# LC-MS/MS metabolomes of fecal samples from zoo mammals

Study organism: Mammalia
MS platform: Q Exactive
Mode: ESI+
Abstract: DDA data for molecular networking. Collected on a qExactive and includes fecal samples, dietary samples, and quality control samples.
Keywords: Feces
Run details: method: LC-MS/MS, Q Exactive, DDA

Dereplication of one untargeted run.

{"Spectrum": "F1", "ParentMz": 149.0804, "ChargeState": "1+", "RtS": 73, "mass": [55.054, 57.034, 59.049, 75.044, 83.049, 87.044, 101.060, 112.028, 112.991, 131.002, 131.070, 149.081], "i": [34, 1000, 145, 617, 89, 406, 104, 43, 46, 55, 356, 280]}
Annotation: Level 3: related to the [M+H]+ ion of Ethylene glycol diglycidyl ether, C(COCC1CO1)OCC1CO1, with -C2H2 (-26.0157 Da). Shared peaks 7, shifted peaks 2. So [M+H]+ of C6H12O4. The scaffold is a hypothesis.
Fragment ions: 149.081: precursor | 131.070: C6H11O3+ (H2O lost) | 101.060: C5H9O2+ (CH4O2 lost) | 87.044: C4H7O2+ (C2H6O2 lost) | 83.049: C5H7O+ (CH6O3 lost) | 75.044: C3H7O2+ (C3H6O2 lost) | 59.049: C3H7O+ (C3H6O3 lost) | 57.034: C3H5O+ (C3H8O3 lost) | 55.054: C4H7+ (C2H6O4 lost)

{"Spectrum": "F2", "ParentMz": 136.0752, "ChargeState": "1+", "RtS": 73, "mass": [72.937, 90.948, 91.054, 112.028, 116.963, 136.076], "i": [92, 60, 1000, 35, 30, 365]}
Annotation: Composition C8H10NO+; not identified further. Estimated probability 1.00.
Fragment ions: 136.076: precursor | 91.054: C7H7+ (CH3NO lost)

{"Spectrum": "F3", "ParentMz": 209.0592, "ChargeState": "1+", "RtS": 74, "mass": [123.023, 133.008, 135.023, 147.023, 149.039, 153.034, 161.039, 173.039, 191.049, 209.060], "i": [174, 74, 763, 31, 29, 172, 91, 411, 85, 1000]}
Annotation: Formula only (level 4): ion C14H9O2+; adduct uncertain.

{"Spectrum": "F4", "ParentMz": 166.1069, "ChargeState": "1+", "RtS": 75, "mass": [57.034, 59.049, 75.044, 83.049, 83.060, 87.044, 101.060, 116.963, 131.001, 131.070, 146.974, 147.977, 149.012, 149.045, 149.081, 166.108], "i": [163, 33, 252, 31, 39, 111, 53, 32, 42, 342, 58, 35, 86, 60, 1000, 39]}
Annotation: Composition C6H16NO4+; not identified further. Estimated probability 0.99.
Fragment ions: 166.108: precursor | 149.081: C6H13O4+ (NH3 lost) | 131.070: C6H11O3+ (H2O + NH3 lost) | 101.060: C5H9O2+ (CH7NO2 lost) | 87.044: C4H7O2+ (C2H9NO2 lost) | 75.044: C3H7O2+ (C3H9NO2 lost) | 57.034: C3H5O+ (C3H11NO3 lost)

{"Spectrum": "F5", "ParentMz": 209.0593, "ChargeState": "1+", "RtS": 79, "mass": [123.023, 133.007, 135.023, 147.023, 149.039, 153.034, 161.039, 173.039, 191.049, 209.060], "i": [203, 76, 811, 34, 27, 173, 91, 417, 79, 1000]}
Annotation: Formula only (level 4): ion C14H9O2+; adduct uncertain.

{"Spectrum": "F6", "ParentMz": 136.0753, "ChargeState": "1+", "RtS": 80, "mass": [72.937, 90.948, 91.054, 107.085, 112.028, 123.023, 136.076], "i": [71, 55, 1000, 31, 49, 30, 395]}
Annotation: Composition C8H10NO+; not identified further. Estimated probability 1.00.
Fragment ions: 136.076: precursor | 91.054: C7H7+ (CH3NO lost)

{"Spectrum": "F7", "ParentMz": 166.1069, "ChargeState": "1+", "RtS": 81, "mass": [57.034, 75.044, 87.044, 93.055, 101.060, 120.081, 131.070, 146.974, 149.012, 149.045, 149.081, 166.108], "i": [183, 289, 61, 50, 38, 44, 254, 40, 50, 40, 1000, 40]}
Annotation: Composition C6H16NO4+; not identified further. Estimated probability 0.99.
Fragment ions: 166.108: precursor | 149.081: C6H13O4+ (NH3 lost) | 131.070: C6H11O3+ (H2O + NH3 lost) | 93.055: C3H9O3+ (C3H7NO lost) | 87.044: C4H7O2+ (C2H9NO2 lost) | 75.044: C3H7O2+ (C3H9NO2 lost) | 57.034: C3H5O+ (C3H11NO3 lost)

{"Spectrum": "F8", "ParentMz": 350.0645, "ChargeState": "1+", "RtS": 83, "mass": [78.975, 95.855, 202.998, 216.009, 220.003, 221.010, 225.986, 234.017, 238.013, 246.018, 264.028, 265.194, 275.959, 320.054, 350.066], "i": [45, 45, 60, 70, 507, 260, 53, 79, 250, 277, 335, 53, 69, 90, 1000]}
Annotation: Not annotated.

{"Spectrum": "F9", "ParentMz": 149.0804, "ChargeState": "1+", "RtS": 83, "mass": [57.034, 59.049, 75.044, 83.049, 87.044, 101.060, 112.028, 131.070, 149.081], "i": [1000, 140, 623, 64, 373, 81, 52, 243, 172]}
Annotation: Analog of Ethylene glycol diglycidyl ether (C(COCC1CO1)OCC1CO1); mass difference -26.0157, -C2H2. (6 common, 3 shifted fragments) Formula C6H12O4, [M+H]+. Reads as C2H2 fewer. The link is tentative. Co-elutes with F7, which gives this ion as a fragment: possibly formed in the source.
Fragment ions: 149.081: precursor | 131.070: C6H11O3+ (H2O lost) | 101.060: C5H9O2+ (CH4O2 lost) | 87.044: C4H7O2+ (C2H6O2 lost) | 83.049: C5H7O+ (CH6O3 lost) | 75.044: C3H7O2+ (C3H6O2 lost) | 59.049: C3H7O+ (C3H6O3 lost) | 57.034: C3H5O+ (C3H8O3 lost)

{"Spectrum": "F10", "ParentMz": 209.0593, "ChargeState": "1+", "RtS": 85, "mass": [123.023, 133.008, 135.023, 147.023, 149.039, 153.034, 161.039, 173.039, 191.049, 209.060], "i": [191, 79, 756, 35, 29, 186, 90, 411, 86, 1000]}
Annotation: Formula only (level 4): ion C14H9O2+; adduct uncertain.

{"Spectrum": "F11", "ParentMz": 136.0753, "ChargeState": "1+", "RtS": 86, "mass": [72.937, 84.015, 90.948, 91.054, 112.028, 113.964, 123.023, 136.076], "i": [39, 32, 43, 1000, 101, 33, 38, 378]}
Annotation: Composition C8H10NO+; not identified further. Estimated probability 1.00.
Fragment ions: 136.076: precursor | 91.054: C7H7+ (CH3NO lost)

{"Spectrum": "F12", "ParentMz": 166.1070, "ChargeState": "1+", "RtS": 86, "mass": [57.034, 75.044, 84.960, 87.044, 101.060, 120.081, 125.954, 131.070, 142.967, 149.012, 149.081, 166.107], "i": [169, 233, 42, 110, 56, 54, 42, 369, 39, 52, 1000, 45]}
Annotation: Composition C6H16NO4+; not identified further. Estimated probability 0.99.
Fragment ions: 166.107: precursor | 149.081: C6H13O4+ (NH3 lost) | 131.070: C6H11O3+ (H2O + NH3 lost) | 101.060: C5H9O2+ (CH7NO2 lost) | 87.044: C4H7O2+ (C2H9NO2 lost) | 75.044: C3H7O2+ (C3H9NO2 lost) | 57.034: C3H5O+ (C3H11NO3 lost)

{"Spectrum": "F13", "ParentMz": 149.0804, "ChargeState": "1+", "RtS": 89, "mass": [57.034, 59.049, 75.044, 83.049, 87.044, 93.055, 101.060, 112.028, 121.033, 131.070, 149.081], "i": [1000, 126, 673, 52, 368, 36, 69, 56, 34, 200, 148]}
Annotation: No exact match. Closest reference: Ethylene glycol diglycidyl ether, C(COCC1CO1)OCC1CO1 ([M+H]+ 175.0965), shifted by -26.0157 (-C2H2). (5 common, 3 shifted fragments) So [M+H]+ of C6H12O4. The link is tentative. Co-elutes with F12, which gives this ion as a fragment: possibly formed in the source.
Fragment ions: 149.081: precursor | 131.070: C6H11O3+ (H2O lost) | 101.060: C5H9O2+ (CH4O2 lost) | 93.055: C3H9O3+ (C3H4O lost) | 87.044: C4H7O2+ (C2H6O2 lost) | 83.049: C5H7O+ (CH6O3 lost) | 75.044: C3H7O2+ (C3H6O2 lost) | 59.049: C3H7O+ (C3H6O3 lost) | 57.034: C3H5O+ (C3H8O3 lost)

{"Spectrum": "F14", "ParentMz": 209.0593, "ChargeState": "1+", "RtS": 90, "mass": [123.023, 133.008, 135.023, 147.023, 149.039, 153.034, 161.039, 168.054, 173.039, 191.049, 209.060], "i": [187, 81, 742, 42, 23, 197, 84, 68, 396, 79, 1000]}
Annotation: The ion is best explained as C14H9O2+.

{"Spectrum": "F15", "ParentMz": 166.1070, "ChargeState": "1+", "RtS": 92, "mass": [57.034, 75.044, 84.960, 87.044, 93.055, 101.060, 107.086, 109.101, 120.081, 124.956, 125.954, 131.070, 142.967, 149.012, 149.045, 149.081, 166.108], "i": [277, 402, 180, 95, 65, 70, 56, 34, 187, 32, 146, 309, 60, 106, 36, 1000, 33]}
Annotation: C6H16NO4+; most likely C6H12O4 as [M+NH4]+. No structure assigned. Estimated probability 0.97.
Candidates for C6H12O4 [M+NH4]+, with the chance of each: Glycerol 1-propanoate, CCC(=O)OCC(O)CO, p=12% | 3-(oxiran-2-ylmethoxy)propane-1,2-diol, OCC(O)COCC1CO1, p=11% | 2-(2-hydroxyethyl)-1,3-dioxan-5-ol, OCCC1OCC(O)CO1, p=7% | [5-(hydroxymethyl)-1,4-dioxan-2-yl]methanol, OCC1COC(CO)CO1, p=5% | none of these, p=65%
Fragment ions: 166.108: precursor | 149.081: C6H13O4+ (NH3 lost) | 131.070: C6H11O3+ (H2O + NH3 lost) | 101.060: C5H9O2+ (CH7NO2 lost) | 93.055: C3H9O3+ (C3H7NO lost) | 87.044: C4H7O2+ (C2H9NO2 lost) | 75.044: C3H7O2+ (C3H9NO2 lost) | 57.034: C3H5O+ (C3H11NO3 lost)

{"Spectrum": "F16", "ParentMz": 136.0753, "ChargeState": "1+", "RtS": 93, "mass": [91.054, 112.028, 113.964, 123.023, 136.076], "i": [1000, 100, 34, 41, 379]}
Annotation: Composition C8H10NO+; not identified further. Estimated probability 1.00.
Fragment ions: 136.076: precursor | 91.054: C7H7+ (CH3NO lost)

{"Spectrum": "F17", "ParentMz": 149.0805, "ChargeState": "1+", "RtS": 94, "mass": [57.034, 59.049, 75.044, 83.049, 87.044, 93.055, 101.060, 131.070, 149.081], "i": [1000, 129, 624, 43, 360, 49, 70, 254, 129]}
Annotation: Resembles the [M+H]+ spectrum of Ethylene glycol diglycidyl ether (C(COCC1CO1)OCC1CO1, m/z 175.0965); the precursor differs by -C2H2. (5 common, 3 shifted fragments) Formula C6H12O4, [M+H]+. Probably C2H2 fewer; the site is not known. The link is tentative. Co-elutes with F15, which gives this ion as a fragment: possibly formed in the source.
Fragment ions: 149.081: precursor | 131.070: C6H11O3+ (H2O lost) | 101.060: C5H9O2+ (CH4O2 lost) | 93.055: C3H9O3+ (C3H4O lost) | 87.044: C4H7O2+ (C2H6O2 lost) | 83.049: C5H7O+ (CH6O3 lost) | 75.044: C3H7O2+ (C3H6O2 lost) | 59.049: C3H7O+ (C3H6O3 lost) | 57.034: C3H5O+ (C3H8O3 lost)

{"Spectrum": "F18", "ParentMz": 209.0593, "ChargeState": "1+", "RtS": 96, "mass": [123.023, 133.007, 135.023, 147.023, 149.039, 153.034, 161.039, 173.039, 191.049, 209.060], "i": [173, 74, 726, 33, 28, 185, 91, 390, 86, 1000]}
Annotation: Level 4: C14H9O2+.
